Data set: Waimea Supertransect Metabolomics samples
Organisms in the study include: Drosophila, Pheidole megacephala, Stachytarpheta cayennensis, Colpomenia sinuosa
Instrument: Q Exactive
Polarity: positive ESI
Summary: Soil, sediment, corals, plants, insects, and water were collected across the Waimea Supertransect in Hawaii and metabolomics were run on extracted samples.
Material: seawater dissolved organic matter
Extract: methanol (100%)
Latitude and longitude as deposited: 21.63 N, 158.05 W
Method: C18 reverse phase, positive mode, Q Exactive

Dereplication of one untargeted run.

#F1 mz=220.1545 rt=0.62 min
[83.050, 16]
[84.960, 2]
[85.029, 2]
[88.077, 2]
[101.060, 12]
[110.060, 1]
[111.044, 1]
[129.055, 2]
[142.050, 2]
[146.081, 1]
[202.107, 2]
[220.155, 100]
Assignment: The ion is C10H22NO4+.
Peak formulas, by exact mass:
- 220.155 precursor
- 111.044 C6H7O2+
- 101.060 C5H9O2+
- 85.029 C4H5O2+
- 83.050 C5H7O+
Candidates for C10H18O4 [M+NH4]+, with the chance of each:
- 5-butoxy-2,3,3a,5,6,6a-hexahydrofuro[3,2-b]furan-3-ol, CCCCOC1CC2OCC(O)C2O1 16%
- other 84%

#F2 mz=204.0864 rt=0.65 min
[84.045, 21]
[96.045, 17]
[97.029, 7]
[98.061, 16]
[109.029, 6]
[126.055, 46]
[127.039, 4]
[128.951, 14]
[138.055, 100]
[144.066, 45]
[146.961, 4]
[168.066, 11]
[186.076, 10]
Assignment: The ion is C8H14NO5+. Possibly formed in the source.
Peak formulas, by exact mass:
- 186.076 C8H12NO4+
- 168.066 C8H10NO3+
- 144.066 C6H10NO3+
- 138.055 C7H8NO2+
- 127.039 C6H7O3+
- 126.055 C6H8NO2+
- 109.029 C6H5O2+
- 98.061 C5H8NO+
- 97.029 C5H5O2+
- 96.045 C5H6NO+
- 84.045 C4H6NO+

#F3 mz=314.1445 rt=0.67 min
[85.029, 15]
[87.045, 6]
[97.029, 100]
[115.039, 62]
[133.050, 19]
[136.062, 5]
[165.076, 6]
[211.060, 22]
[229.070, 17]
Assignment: C11H24NO9+; most likely C11H20O9 as [M+NH4]+. No structure assigned. Class: Organooxygen compounds.
Peak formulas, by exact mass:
- 211.060 C10H11O5+
- 165.076 C6H13O5+
- 133.050 C5H9O4+
- 115.039 C5H7O3+
- 97.029 C5H5O2+
- 87.045 C4H7O2+
- 85.029 C4H5O2+

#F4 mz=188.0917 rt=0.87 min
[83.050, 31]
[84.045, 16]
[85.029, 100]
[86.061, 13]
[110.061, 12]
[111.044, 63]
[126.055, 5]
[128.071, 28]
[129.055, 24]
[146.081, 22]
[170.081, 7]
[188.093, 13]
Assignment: The ion is C8H14NO4+. Possibly formed in the source.
Peak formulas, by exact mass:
- 188.093 precursor
- 170.081 C8H12NO3+
- 146.081 C6H12NO3+
- 129.055 C6H9O3+
- 128.071 C6H10NO2+
- 126.055 C6H8NO2+
- 111.044 C6H7O2+
- 110.061 C6H8NO+
- 86.061 C4H8NO+
- 85.029 C4H5O2+
- 84.045 C4H6NO+
- 83.050 C5H7O+

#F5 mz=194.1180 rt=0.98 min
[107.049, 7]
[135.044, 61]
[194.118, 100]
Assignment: The ion is C11H16NO2+.
Peak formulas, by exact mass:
- 194.118 precursor
- 135.044 C8H7O2+
- 107.049 C7H7O+

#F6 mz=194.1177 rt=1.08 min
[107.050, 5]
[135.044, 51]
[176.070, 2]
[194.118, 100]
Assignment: The ion is C11H16NO2+.
Peak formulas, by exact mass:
- 194.118 precursor
- 135.044 C8H7O2+
- 107.050 C7H7O+

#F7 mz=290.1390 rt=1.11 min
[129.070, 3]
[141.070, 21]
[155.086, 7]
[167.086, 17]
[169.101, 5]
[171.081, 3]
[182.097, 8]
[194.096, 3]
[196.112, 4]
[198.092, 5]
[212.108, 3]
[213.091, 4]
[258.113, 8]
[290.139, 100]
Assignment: The ion is C16H20NO4+.
Peak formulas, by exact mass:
- 290.139 precursor
- 258.113 C15H16NO3+
- 213.091 C14H13O2+
- 212.108 C14H14NO+
- 198.092 C13H12NO+
- 196.112 C14H14N+
- 194.096 C14H12N+
- 182.097 C13H12N+
- 171.081 C12H11O+
- 169.101 C13H13+
- 167.086 C13H11+
- 155.086 C12H11+
- 141.070 C11H9+
- 129.070 C10H9+

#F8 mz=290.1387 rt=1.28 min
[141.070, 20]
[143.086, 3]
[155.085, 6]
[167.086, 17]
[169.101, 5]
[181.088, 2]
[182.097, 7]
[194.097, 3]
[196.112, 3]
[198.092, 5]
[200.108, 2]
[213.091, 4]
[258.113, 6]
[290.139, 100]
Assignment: The ion is C16H20NO4+.
Peak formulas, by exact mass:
- 290.139 precursor
- 258.113 C15H16NO3+
- 200.108 C13H14NO+
- 198.092 C13H12NO+
- 196.112 C14H14N+
- 194.097 C14H12N+
- 182.097 C13H12N+
- 181.088 C13H11N+•
- 169.101 C13H13+
- 167.086 C13H11+
- 155.085 C12H11+
- 143.086 C11H11+
- 141.070 C11H9+

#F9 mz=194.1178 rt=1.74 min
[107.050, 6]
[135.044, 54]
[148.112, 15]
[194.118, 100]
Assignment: C11H16NO2+; most likely C11H15NO2 as [M+H]+. No structure assigned.
Peak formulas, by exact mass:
- 194.118 precursor
- 148.112 C10H14N+
- 135.044 C8H7O2+
- 107.050 C7H7O+
Candidates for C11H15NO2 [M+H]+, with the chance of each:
- 2-phenyl-2-(propylamino)acetic acid, CCCNC(C(=O)O)c1ccccc1 13%
- 2-phenyl-2-(trimethylazaniumyl)acetate, C[N+](C)(C)C(C(=O)[O-])c1ccccc1 7%
- other 80%

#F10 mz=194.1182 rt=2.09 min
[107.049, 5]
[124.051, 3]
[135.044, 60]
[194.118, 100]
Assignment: The ion is C11H16NO2+.
Peak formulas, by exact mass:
- 194.118 precursor
- 135.044 C8H7O2+
- 107.049 C7H7O+

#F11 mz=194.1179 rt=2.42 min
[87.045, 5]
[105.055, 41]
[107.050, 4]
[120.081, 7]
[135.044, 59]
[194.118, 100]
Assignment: C11H16NO2+; most likely C11H15NO2 as [M+H]+. No structure assigned.
Peak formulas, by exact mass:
- 194.118 precursor
- 135.044 C8H7O2+
- 120.081 C8H10N+
- 107.050 C7H7O+
- 87.045 C4H7O2+

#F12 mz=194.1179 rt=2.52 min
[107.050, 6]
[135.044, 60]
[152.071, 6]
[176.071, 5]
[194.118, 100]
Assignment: The ion is C11H16NO2+.
Peak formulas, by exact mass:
- 194.118 precursor
- 152.071 C8H10NO2+
- 135.044 C8H7O2+
- 107.050 C7H7O+
